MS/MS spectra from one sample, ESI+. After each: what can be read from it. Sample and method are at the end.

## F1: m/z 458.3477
71.0858	10	C5H11+
109.0649	43	C7H9O+
119.0857	34	C9H11+
135.0807	11	C9H11O+
137.0602	6	C8H9O2+
140.8224	5
141.0549	16	C7H9O3+
155.0704	6	C8H11O3+
157.0496	16	C7H9O4+
181.0498	100	C9H9O4+
182.0529	8
184.8893	5
199.0605	16	C9H11O5+
255.1232	23
The ion is C25H48NO6+. Confidence 0.94. RT = 438 s

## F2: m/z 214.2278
70.0654	22	C4H8N+ (loss of C8H20N2)
72.0810	46	C4H10N+ (loss of C8H18N2)
95.0856	6	C7H11+ (loss of C5H17N3)
98.0965	24	C6H12N+ (loss of C6H16N2)
100.1120	100	C6H14N+ (loss of C6H14N2)
126.1280	15	C8H16N+ (loss of C4H12N2)
127.0868	6
133.9305	21
141.1391	10	C8H17N2+ (loss of C4H11N)
143.1544	13	C8H19N2+ (loss of C4H9N)
151.9409	22
169.1700	32	C10H21N2+ (loss of C2H7N)
198.1493	8
214.2278	28	precursor
C12H28N3+; most likely C12H27N3 as [M+H]+. No structure assigned. Confidence 0.90. RT = 500 s

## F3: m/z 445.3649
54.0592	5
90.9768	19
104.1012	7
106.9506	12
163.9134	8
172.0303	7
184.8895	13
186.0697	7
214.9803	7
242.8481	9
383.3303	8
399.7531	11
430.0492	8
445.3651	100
Unassigned. RT = 434 s

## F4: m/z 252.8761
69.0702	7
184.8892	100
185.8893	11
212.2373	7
Unassigned. RT = 394 s

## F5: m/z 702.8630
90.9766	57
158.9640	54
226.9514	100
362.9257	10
No confident match or formula. RT = 495 s

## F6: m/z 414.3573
57.0704	11	C4H9+
69.0702	16	C5H9+
71.0858	12	C5H11+
81.0700	18	C6H9+
90.9766	34
95.0856	28	C7H11+
97.1012	11	C7H13+
109.1013	77	C8H13+
119.0857	100	C9H11+
123.1169	29	C9H15+
137.1328	24	C10H17+
151.1485	33	C11H19+
158.9640	13
191.1797	12	C14H23+
C24H48NO4+; most likely C24H44O4 as [M+NH4]+. No structure assigned. Confidence 0.93. RT = 371 s

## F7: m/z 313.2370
57.0703	12	C4H9+
71.0858	11	C5H11+
90.9766	7
99.0441	43	C5H7O2+
127.0392	100	C6H7O3+ (loss of C12H26O)
128.0424	9
145.0495	5	C6H9O4+ (loss of C12H24)
183.1017	11	C10H15O3+ (loss of C8H18O)
184.8892	7
C18H33O4+; most likely C18H32O4 as [M+H]+. No structure assigned. Confidence 0.91. RT = 408 s

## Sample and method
Sample origin: Bifidobacterium breve
Mass spectrometer: Q Exactive
Preparation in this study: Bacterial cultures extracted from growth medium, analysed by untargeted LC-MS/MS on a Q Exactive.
Treatment: bile acids added
Time: 72 h
Material: bacterial culture
Strain: G001025175 | Bifidobacterium breve EX336960VC19
Dataset: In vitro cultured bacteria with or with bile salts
Tags: Bile acids, Mono-culture
